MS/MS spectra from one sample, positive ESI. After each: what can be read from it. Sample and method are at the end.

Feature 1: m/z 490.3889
95.0861 / 38 [C7H11+]
107.0859 / 36 [C8H11+]
109.1015 / 25 [C8H13+]
119.0857 / 40 [C9H11+]
121.1014 / 30 [C9H13+]
133.1013 / 31 [C10H13+]
145.1009 / 25 [C11H13+]
147.1170 / 22 [C11H15+]
159.1168 / 38 [C12H15+]
161.1326 / 20 [C12H17+]
177.1640 / 23 [C13H21+]
187.1481 / 46 [C14H19+]
189.1638 / 60 [C14H21+]
203.1794 / 100 [C15H23+]
205.1587 / 48 [C14H21O+]
409.3463 / 74 [C29H45O+ (CH7NO3 lost)]
437.3415 / 73 [C30H45O2+ (2 H2O + NH3 lost)]
455.3518 / 58 [C30H47O3+ (H2O + NH3 lost)]
ID: Ion formula C30H52NO4+; adduct and structure open. Class: Prenol lipids. Energy setting: 27.5.

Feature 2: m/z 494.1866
57.0343 / 4 [C3H5O+]
61.0292 / 8 [C2H5O2+]
69.0343 / 15 [C4H5O+]
81.0342 / 5 [C5H5O+]
85.0290 / 100 [C4H5O2+]
91.0396 / 6 [C3H7O3+]
97.0289 / 25 [C5H5O2+]
109.0287 / 8 [C6H5O2+]
121.0286 / 21
127.0391 / 28 [C6H7O3+]
145.0495 / 50 [C6H9O4+]
153.0545 / 33 [C8H9O3+]
163.0600 / 19 [C6H11O5+]
ID: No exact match. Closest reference: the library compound, C=CCc1ccc(OC2OC(COC3OC(CO)C(O)C(O)C3O)C(O)C(O)C2O)c(O)c1 ([M+NH4]+ 492.2076), shifted by +1.9793 (+O -CH2). That gives C20H28O13 ([M+NH4]+). Treat the relationship as a lead only. Energy setting: 27.5.

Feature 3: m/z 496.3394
60.0816 / 16 [C3H10N+]
71.0737 / 6
86.0970 / 50 [C5H12N+]
104.1073 / 100 [C5H14NO+]
124.9999 / 28 [C2H6O4P+]
184.0732 / 95 [C5H15NO4P+]
478.3290 / 9 [C24H49NO6P+ (H2O lost)]
496.3394 / 40 [C24H51NO7P+ precursor]
ID: Fragments are those of a lysophosphatidylcholine. Mass fits LPC 16:0, C24H50NO7P, as [M+H]+. The spectrum gives chain length, not branching or attachment site. Energy setting: 27.5.

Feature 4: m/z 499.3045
93.0703 / 27 [C7H9+]
95.0860 / 24 [C7H11+]
105.0702 / 44 [C8H9+]
107.0858 / 28 [C8H11+]
119.0856 / 54 [C9H11+]
131.0855 / 34 [C10H11+]
133.1012 / 25 [C10H13+]
145.1010 / 46 [C11H13+]
157.1011 / 28 [C12H13+]
159.1167 / 41 [C12H15+]
171.1168 / 31 [C13H15+]
173.1324 / 33 [C13H17+]
187.1479 / 30 [C14H19+]
189.1271 / 29 [C13H17O+]
199.1116 / 28 [C14H15O+]
217.1221 / 40 [C14H17O2+]
263.1274 / 44 [C15H19O4+]
499.3051 / 100 [C30H43O6+ precursor]
ID: Ion formula C30H43O6+; adduct and structure open. Class: Prenol lipids. Energy setting: 27.5.

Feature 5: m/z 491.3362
67.0550 / 26 [C5H7+]
79.0548 / 29 [C6H7+]
81.0704 / 44 [C6H9+]
91.0546 / 28 [C7H7+]
93.0703 / 43 [C7H9+]
95.0860 / 46 [C7H11+]
105.0701 / 32 [C8H9+]
107.0858 / 47 [C8H11+]
109.1015 / 34 [C8H13+]
119.0856 / 44 [C9H11+]
133.1012 / 28 [C10H13+]
145.1011 / 23 [C11H13+]
159.1170 / 27 [C12H15+]
173.1322 / 24 [C13H17+]
203.1426 / 25 [C14H19O+]
425.3048 / 100 [C28H41O3+ (CH6O3 lost)]
455.3161 / 44 [C29H43O4+ (2 H2O lost)]
473.3357 / 25
ID: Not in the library, but it fragments like Platicodigenin (CC1(C)CCC2(C(=O)O)C(O)CC3(C)C(=CCC4C5(C)CC(O)C(O)C(CO)(CO)C5CCC43C)C2C1) offset by -30.0106 = -CH2O. Likely C29H46O6, observed as [M+H]+. The link is tentative. Energy setting: 27.5.

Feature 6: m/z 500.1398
65.0393 / 4 [C5H5+]
81.0341 / 4 [C5H5O+]
85.0289 / 6 [C4H5O2+]
111.0443 / 25 [C6H7O2+]
137.0233 / 100 [C7H5O3+]
139.0388 / 56 [C7H7O3+]
155.0337 / 52 [C7H7O4+]
167.0338 / 56 [C8H7O4+]
500.1436 / 4 [C21H26NO13+ precursor]
ID: C21H26NO13+; most likely C21H22O13 as [M+NH4]+. No structure assigned. Energy setting: 27.5.
Chance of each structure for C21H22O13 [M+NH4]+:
O=C(O)Cc1c(O)cc(OC2OC(CO)C(O)C(O)C2O)cc1OC(=O)c1ccc(O)c(O)c1 (0.15)
O=C(O)Cc1c(O)cc(O)cc1OC1OC(COC(=O)c2ccc(O)c(O)c2)C(O)C(O)C1O (in silico) (0.04)
not listed (0.81)

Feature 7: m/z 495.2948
55.0550 / 15 [C4H7+]
67.0550 / 26 [C5H7+]
79.0548 / 30 [C6H7+]
81.0341 / 63 [C5H5O+]
81.0705 / 33 [C6H9+]
83.0497 / 14 [C5H7O+]
83.0861 / 28 [C6H11+]
85.0290 / 35 [C4H5O2+]
91.0547 / 34 [C7H7+]
93.0703 / 20 [C7H9+]
95.0496 / 32 [C6H7O+]
105.0702 / 24 [C8H9+]
119.0857 / 22 [C9H11+]
147.1168 / 16 [C11H15+]
157.1012 / 16 [C12H13+]
193.1222 / 60 [C12H17O2+]
211.1327 / 85 [C12H19O3+]
495.2951 / 100 [C27H43O8+ precursor]
ID: Ion formula probably C27H43O8+. Energy setting: 27.5.

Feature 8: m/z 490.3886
81.0705 / 19 [C6H9+]
95.0859 / 32 [C7H11+]
107.0859 / 25 [C8H11+]
109.1015 / 17 [C8H13+]
119.0856 / 24 [C9H11+]
121.1013 / 25 [C9H13+]
133.1012 / 24 [C10H13+]
147.1168 / 20 [C11H15+]
177.1637 / 25 [C13H21+]
187.1480 / 18 [C14H19+]
189.1635 / 53 [C14H21+]
203.1794 / 66 [C15H23+]
205.1586 / 64 [C14H21O+]
207.1742 / 32 [C14H23O+]
249.1851 / 17 [C16H25O2+]
409.3460 / 100 [C29H45O+ (CH7NO3 lost)]
437.3408 / 32 [C30H45O2+ (2 H2O + NH3 lost)]
455.3514 / 22 [C30H47O3+ (H2O + NH3 lost)]
ID: Ion formula C30H52NO4+; adduct and structure open. Class: Prenol lipids. Energy setting: 27.5.

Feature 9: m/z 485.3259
81.0705 / 5 [C6H9+]
93.0703 / 5 [C7H9+]
95.0860 / 9 [C7H11+]
105.0702 / 9 [C8H9+]
107.0858 / 9 [C8H11+]
119.0857 / 13 [C9H11+]
121.1012 / 8 [C9H13+]
133.1012 / 8 [C10H13+]
145.1011 / 5 [C11H13+]
159.1169 / 6 [C12H15+]
175.1479 / 7 [C13H19+]
189.1637 / 7 [C14H21+]
249.1481 / 6 [C15H21O3+]
421.3094 / 5
439.3203 / 5 [C29H43O3+ (CH2O2 lost)]
449.3040 / 6
467.3150 / 17 [C30H43O4+ (H2O lost)]
485.3257 / 100 [C30H45O5+ precursor]
ID: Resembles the [M+H-H2O]+ spectrum of enoxolone (CC1(C(=O)O)CCC2(C)CCC3(C)C(=CC(=O)C4C5(C)CCC(O)C(C)(C)C5CCC43C)C2C1, m/z 453.3363); the precursor differs by +O2. That gives C30H45O5+. Suggests two more oxygens. The scaffold is a hypothesis. Energy setting: 27.5.

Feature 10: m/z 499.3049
95.0859 / 37 [C7H11+]
105.0701 / 54 [C8H9+]
107.0859 / 41 [C8H11+]
119.0857 / 90 [C9H11+]
131.0855 / 50 [C10H11+]
133.1011 / 40 [C10H13+]
145.1011 / 100 [C11H13+]
157.1010 / 44 [C12H13+]
159.1168 / 75 [C12H15+]
171.1167 / 45 [C13H15+]
173.1323 / 57 [C13H17+]
185.1323 / 49 [C14H17+]
187.1480 / 82 [C14H19+]
189.1275 / 41 [C13H17O+]
199.1480 / 55 [C15H19+]
201.1272 / 34 [C14H17O+]
201.1633 / 43 [C15H21+]
205.1221 / 56 [C13H17O2+]
ID: Ion formula C30H43O6+; adduct and structure open. Class: Prenol lipids. Energy setting: 27.5.

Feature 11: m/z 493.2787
67.0549 / 39 [C5H7+]
79.0548 / 47 [C6H7+]
81.0341 / 61 [C5H5O+]
81.0704 / 40 [C6H9+]
91.0547 / 36 [C7H7+]
93.0703 / 50 [C7H9+]
95.0496 / 30 [C6H7O+]
95.0860 / 47 [C7H11+]
107.0858 / 32 [C8H11+]
135.1167 / 45 [C10H15+]
145.1010 / 31 [C11H13+]
163.1116 / 55 [C11H15O+]
193.1222 / 36 [C12H17O2+]
211.1325 / 44 [C12H19O3+]
227.1274 / 100 [C12H19O4+]
267.1587 / 39 [C15H23O4+]
475.2687 / 32 [C27H39O7+ (H2O lost)]
493.2784 / 98 [C27H41O8+ precursor]
ID: Ion formula probably C27H41O8+. Energy setting: 27.5.

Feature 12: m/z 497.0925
85.0290 / 10 [C4H5O2+]
97.0287 / 4 [C5H5O2+]
153.0181 / 14 [C7H5O4+]
169.0131 / 5 [C7H5O5+]
289.0339 / 11 [C14H9O7+]
317.0287 / 9 [C15H9O8+]
335.0393 / 100 [C15H11O9+]
ID: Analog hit: Isoquercitroside | O=c1c(OC2OC(C(O)CO)C(O)C2O)c(-c2ccc(O)c(O)c2)oc2cc(O)cc(O)c12 | [M+H]+ | delta +31.9898 | +O2. Formula C21H20O14, [M+H]+. Most simply two more oxygens, position undetermined. Energy setting: 27.5.

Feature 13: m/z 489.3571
93.0704 / 23 [C7H9+]
95.0860 / 23 [C7H11+]
105.0701 / 27 [C8H9+]
107.0859 / 35 [C8H11+]
119.0857 / 51 [C9H11+]
121.1015 / 26 [C9H13+]
131.0856 / 24 [C10H11+]
133.1012 / 33 [C10H13+]
145.1013 / 31 [C11H13+]
147.1167 / 54 [C11H15+]
159.1167 / 25 [C12H15+]
187.1480 / 50 [C14H19+]
189.1638 / 23 [C14H21+]
201.1637 / 100 [C15H21+]
205.1587 / 78 [C14H21O+]
407.3312 / 38 [C29H43O+ (CH6O4 lost)]
425.3411 / 26 [C29H45O2+ (CH2O2 + H2O lost)]
453.3360 / 24 [C30H45O3+ (2 H2O lost)]
ID: [M+H]+ of C30H48O5: euscaphic acid, CC1CCC2(C(=O)O)CCC3(C)C(=CCC4C5(C)CC(O)C(O)C(C)(C)C5CCC43C)C2C1(C)O, or an isomer much like it. Class: Prenol lipids. Energy setting: 27.5.
Chance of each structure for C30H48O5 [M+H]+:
euscaphic acid, CC1CCC2(C(=O)O)CCC3(C)C(=CCC4C5(C)CC(O)C(O)C(C)(C)C5CCC43C)C2C1(C)O (0.49)
arjunic acid, CC1(C)CCC2(C(=O)O)CCC3(C)C(=CCC4C5(C)CC(O)C(O)C(C)(C)C5CCC43C)C2C1O (0.07)
CC(C(=O)O)C1(O)CCC2C3=CCC4C5(C)CC(O)C(O)C(C)(C)C5CCC4(C)C3(C)CCC21C (0.04)
CC1(C)CCC2(C(=O)O)CCC3(C)C(=CCC4C5(C)CC(O)C(O)C(C)(C)C5CCC43C)C2(O)C1 (0.04)
not listed (0.36)

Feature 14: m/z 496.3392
60.0816 / 6 [C3H10N+]
86.0969 / 28 [C5H12N+]
124.9999 / 20 [C2H6O4P+]
184.0732 / 100 [C5H15NO4P+]
ID: [M+H]+ of LPC 16:0, C24H50NO7P (rule-based lipid annotation). Energy setting: 27.5.

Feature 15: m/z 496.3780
81.0705 / 42 [C6H9+]
95.0861 / 59 [C7H11+]
105.0704 / 29 [C8H9+]
107.0857 / 49 [C8H11+]
109.1013 / 42 [C8H13+]
119.0859 / 65 [C9H11+]
121.1014 / 76 [C9H13+]
123.1171 / 28 [C9H15+]
133.1013 / 61 [C10H13+]
147.1170 / 56 [C11H15+]
149.1326 / 29 [C11H17+]
163.1482 / 61 [C12H19+]
187.1478 / 49 [C14H19+]
189.1638 / 46 [C14H21+]
201.1635 / 39 [C15H21+]
203.1794 / 36 [C15H23+]
409.3459 / 70 [C29H45O+ (C3H5NO2 lost)]
455.3509 / 100 [C30H47O3+ (C2H3N lost)]
ID: Ion formula C32H50NO3+; adduct and structure open. Class: Prenol lipids. Energy setting: 27.5.

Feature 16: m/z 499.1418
69.0341 / 1 [C4H5O+]
71.0499 / 2 [C4H7O+]
85.0289 / 3 [C4H5O2+]
91.0547 / 1 [C7H7+]
111.0444 / 3 [C6H7O2+]
119.0858 / 1 [C9H11+]
126.0914 / 2
139.0389 / 5 [C7H7O3+]
147.0440 / 1 [C9H7O2+]
153.0178 / 1 [C7H5O4+]
166.0494 / 2
181.0495 / 1 [C9H9O4+]
203.0531 / 1 [C6H12NaO6+]
259.0790 / 1 [C9H16NaO7+]
319.0447 / 9
319.1273 / 2
347.0945 / 11 [C12H20NaO10+]
499.1420 / 100 [C20H28NaO13+ precursor]
ID: Ion formula C20H28NaO13+; adduct and structure open. Energy setting: 27.5.
Chance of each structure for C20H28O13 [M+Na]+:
COC(=O)c1ccc(OC2OC(CO)C(O)C(O)C2OC2OC(CO)C(O)C(O)C2O)cc1 (0.14)
COC(=O)c1ccc(OC2OC(CO)C(OC3OC(CO)C(O)C(O)C3O)C(O)C2O)cc1 (0.14)
COc1cc(C=O)ccc1OC1OC(CO)C(OC2OC(CO)C(O)C(O)C2O)C(O)C1O (0.07)
Amygdalinic acid, O=C(O)C(OC1OC(COC2OC(CO)C(O)C(O)C2O)C(O)C(O)C1O)c1ccccc1 (0.05)
COc1cc(C=O)ccc1OCC1OC(O)C(O)C(O)C1OC1OC(CO)C(O)C(O)C1O (0.04)
not listed (0.56)

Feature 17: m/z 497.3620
81.0705 / 49 [C6H9+]
93.0704 / 47 [C7H9+]
95.0860 / 83 [C7H11+]
105.0701 / 54 [C8H9+]
107.0858 / 59 [C8H11+]
119.0856 / 65 [C9H11+]
121.1013 / 51 [C9H13+]
131.0855 / 47 [C10H11+]
133.1011 / 52 [C10H13+]
145.1012 / 55 [C11H13+]
159.1167 / 38 [C12H15+]
169.1010 / 41 [C13H13+]
191.1792 / 100 [C14H23+]
229.1584 / 45 [C16H21O+]
419.3305 / 69 [C30H43O+ (C2H6O3 lost)]
437.3416 / 43 [C30H45O2+ (C2H4O2 lost)]
479.3514 / 40 [C32H47O3+ (H2O lost)]
497.3646 / 37 [C32H49O4+ precursor]
ID: Ion formula C32H49O4+; adduct and structure open. Class: Prenol lipids. Energy setting: 27.5.

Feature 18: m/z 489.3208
81.0705 / 69 [C6H9+]
93.0704 / 65 [C7H9+]
95.0860 / 55 [C7H11+]
105.0702 / 67 [C8H9+]
107.0859 / 97 [C8H11+]
109.1014 / 43 [C8H13+]
119.0857 / 81 [C9H11+]
121.1013 / 49 [C9H13+]
133.1012 / 51 [C10H13+]
145.1012 / 50 [C11H13+]
147.1167 / 40 [C11H15+]
159.1168 / 47 [C12H15+]
203.1429 / 100 [C14H19O+]
219.1378 / 63 [C14H19O2+]
349.2371 / 62 [C21H33O4+]
423.2890 / 64 [C28H39O3+ (CH6O3 lost)]
441.2993 / 75 [C28H41O4+ (CH4O2 lost)]
453.2989 / 53 [C29H41O4+ (2 H2O lost)]
ID: Precursor ion composition C29H45O6+; no structure assigned. Energy setting: 27.5.

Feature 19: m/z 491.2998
55.0550 / 32 [C4H7+]
67.0549 / 66 [C5H7+]
79.0548 / 84 [C6H7+]
81.0341 / 57 [C5H5O+]
81.0704 / 63 [C6H9+]
91.0547 / 100 [C7H7+]
93.0703 / 67 [C7H9+]
95.0495 / 42 [C6H7O+]
95.0859 / 30 [C7H11+]
105.0702 / 72 [C8H9+]
119.0856 / 39 [C9H11+]
129.0698 / 30 [C10H9+]
147.1164 / 35 [C11H15+]
207.1375 / 29 [C13H19O2+]
211.1325 / 30 [C12H19O3+]
281.1741 / 42 [C16H25O4+]
473.2893 / 66 [C28H41O6+ (H2O lost)]
491.2986 / 57 [C28H43O7+ precursor]
ID: Ion formula C28H43O7+; adduct and structure open. Energy setting: 27.5.

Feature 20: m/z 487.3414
93.0703 / 36 [C7H9+]
95.0859 / 45 [C7H11+]
105.0701 / 45 [C8H9+]
107.0858 / 54 [C8H11+]
119.0856 / 73 [C9H11+]
121.1013 / 34 [C9H13+]
131.0855 / 31 [C10H11+]
133.1011 / 57 [C10H13+]
135.1166 / 34 [C10H15+]
145.1010 / 55 [C11H13+]
147.1167 / 36 [C11H15+]
161.0960 / 44 [C11H13O+]
203.1792 / 36 [C15H23+]
215.1432 / 31 [C15H19O+]
231.1375 / 32 [C15H19O2+]
243.1378 / 40 [C16H19O2+]
261.1479 / 39 [C16H21O3+]
279.1588 / 100 [C16H23O4+]
ID: Ion formula C30H47O5+; adduct and structure open. Class: Prenol lipids. Energy setting: 27.5.

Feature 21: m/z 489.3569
81.0705 / 54 [C6H9+]
83.0497 / 81 [C5H7O+]
93.0703 / 69 [C7H9+]
95.0861 / 82 [C7H11+]
105.0703 / 48 [C8H9+]
107.0859 / 99 [C8H11+]
109.1014 / 49 [C8H13+]
119.0857 / 82 [C9H11+]
121.1014 / 42 [C9H13+]
133.1012 / 53 [C10H13+]
145.1013 / 54 [C11H13+]
159.1162 / 57 [C12H15+]
161.1326 / 46 [C12H17+]
173.1327 / 49 [C13H17+]
187.1477 / 56 [C14H19+]
189.1640 / 64 [C14H21+]
201.1643 / 100 [C15H21+]
453.3358 / 88 [C30H45O3+ (2 H2O lost)]
ID: Ion formula C30H49O5+; adduct and structure open. Class: Prenol lipids. Energy setting: 27.5.

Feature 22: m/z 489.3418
55.0550 / 22 [C4H7+]
67.0549 / 36 [C5H7+]
69.0706 / 45 [C5H9+]
79.0548 / 27 [C6H7+]
81.0705 / 91 [C6H9+]
83.0861 / 25 [C6H11+]
93.0703 / 50 [C7H9+]
95.0860 / 100 [C7H11+]
105.0702 / 35 [C8H9+]
107.0858 / 45 [C8H11+]
109.1015 / 55 [C8H13+]
119.0857 / 30 [C9H11+]
121.1012 / 45 [C9H13+]
123.1169 / 35 [C9H15+]
135.1168 / 44 [C10H15+]
137.1324 / 24 [C10H17+]
147.1167 / 24 [C11H15+]
149.1324 / 26 [C11H17+]
ID: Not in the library, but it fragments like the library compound (C=C1C(OC2OC(CO)C(O)C(O)C2O)CC2C(C)(C)C(O)CCC2(C)C1CCC(C)=CCO) offset by +4.0313 = +H4. Formula C26H48O8, [M+H]+. The link is tentative. Energy setting: 27.5.

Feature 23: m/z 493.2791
55.0550 / 25 [C4H7+]
67.0550 / 31 [C5H7+]
79.0548 / 38 [C6H7+]
81.0341 / 56 [C5H5O+]
81.0705 / 42 [C6H9+]
83.0497 / 21 [C5H7O+]
83.0861 / 26 [C6H11+]
85.0290 / 25 [C4H5O2+]
91.0547 / 39 [C7H7+]
93.0704 / 38 [C7H9+]
95.0496 / 30 [C6H7O+]
105.0702 / 27 [C8H9+]
107.0858 / 19 [C8H11+]
119.0857 / 24 [C9H11+]
163.1117 / 26 [C11H15O+]
193.1222 / 41 [C12H17O2+]
211.1327 / 49 [C12H19O3+]
493.2785 / 100 [C27H41O8+ precursor]
ID: Ion formula probably C27H41O8+. Energy setting: 27.5.

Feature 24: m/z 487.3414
93.0703 / 36 [C7H9+]
95.0859 / 45 [C7H11+]
105.0701 / 45 [C8H9+]
107.0858 / 54 [C8H11+]
119.0856 / 73 [C9H11+]
121.1013 / 34 [C9H13+]
131.0855 / 31 [C10H11+]
133.1011 / 57 [C10H13+]
135.1166 / 34 [C10H15+]
145.1010 / 55 [C11H13+]
147.1167 / 36 [C11H15+]
161.0960 / 44 [C11H13O+]
203.1792 / 36 [C15H23+]
215.1432 / 31 [C15H19O+]
231.1375 / 32 [C15H19O2+]
243.1378 / 40 [C16H19O2+]
261.1479 / 39 [C16H21O3+]
279.1588 / 100 [C16H23O4+]
ID: Ion formula C30H47O5+; adduct and structure open. Class: Prenol lipids. Energy setting: 27.5.

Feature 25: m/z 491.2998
55.0550 / 34 [C4H7+]
67.0549 / 69 [C5H7+]
79.0548 / 84 [C6H7+]
81.0341 / 57 [C5H5O+]
81.0705 / 77 [C6H9+]
83.0861 / 30 [C6H11+]
91.0547 / 100 [C7H7+]
93.0703 / 61 [C7H9+]
95.0496 / 41 [C6H7O+]
95.0859 / 45 [C7H11+]
105.0702 / 63 [C8H9+]
107.0858 / 36 [C8H11+]
119.0856 / 43 [C9H11+]
147.1167 / 39 [C11H15+]
267.1588 / 42 [C15H23O4+]
281.1747 / 38 [C16H25O4+]
473.2875 / 96
491.2993 / 56 [C28H43O7+ precursor]
ID: Ion formula C28H43O7+; adduct and structure open. Energy setting: 27.5.

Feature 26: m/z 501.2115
139.0388 / 100 [C7H7O3+]
163.0389 / 9 [C9H7O3+]
173.0596 / 7 [C11H9O2+]
315.1587 / 7 [C19H23O4+]
ID: Ion formula C27H33O9+; adduct and structure open. Energy setting: 27.5.

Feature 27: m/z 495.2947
55.0550 / 21 [C4H7+]
67.0550 / 32 [C5H7+]
79.0548 / 31 [C6H7+]
81.0341 / 73 [C5H5O+]
81.0705 / 38 [C6H9+]
83.0861 / 28 [C6H11+]
85.0290 / 39 [C4H5O2+]
91.0547 / 40 [C7H7+]
93.0704 / 21 [C7H9+]
95.0496 / 36 [C6H7O+]
105.0701 / 27 [C8H9+]
119.0857 / 25 [C9H11+]
147.1167 / 19 [C11H15+]
157.1011 / 16 [C12H13+]
175.1116 / 18 [C12H15O+]
193.1222 / 67 [C12H17O2+]
211.1327 / 87 [C12H19O3+]
495.2949 / 100 [C27H43O8+ precursor]
ID: Ion formula probably C27H43O8+. Energy setting: 27.5.

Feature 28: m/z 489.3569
81.0705 / 35 [C6H9+]
93.0704 / 25 [C7H9+]
95.0859 / 55 [C7H11+]
105.0702 / 34 [C8H9+]
107.0858 / 43 [C8H11+]
109.1015 / 26 [C8H13+]
119.0857 / 56 [C9H11+]
121.1013 / 29 [C9H13+]
133.1012 / 38 [C10H13+]
145.1009 / 28 [C11H13+]
147.1167 / 26 [C11H15+]
161.1323 / 23 [C12H17+]
163.1482 / 27 [C12H19+]
175.1481 / 29 [C13H19+]
187.1480 / 31 [C14H19+]
191.1428 / 36 [C13H19O+]
203.1793 / 100 [C15H23+]
425.3409 / 83 [C29H45O2+ (CH2O2 + H2O lost)]
ID: Ion formula C30H49O5+; adduct and structure open. Energy setting: 27.5.

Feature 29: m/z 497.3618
81.0705 / 59 [C6H9+]
93.0704 / 49 [C7H9+]
95.0859 / 89 [C7H11+]
105.0702 / 53 [C8H9+]
107.0858 / 77 [C8H11+]
119.0857 / 64 [C9H11+]
121.1012 / 50 [C9H13+]
131.0854 / 43 [C10H11+]
133.1010 / 44 [C10H13+]
135.1167 / 48 [C10H15+]
145.1010 / 57 [C11H13+]
147.1167 / 40 [C11H15+]
169.1010 / 40 [C13H13+]
191.1793 / 100 [C14H23+]
229.1584 / 43 [C16H21O+]
419.3304 / 63 [C30H43O+ (C2H6O3 lost)]
437.3412 / 40 [C30H45O2+ (C2H4O2 lost)]
479.3521 / 38 [C32H47O3+ (H2O lost)]
ID: Ion formula C32H49O4+; adduct and structure open. Class: Prenol lipids. Energy setting: 27.5.
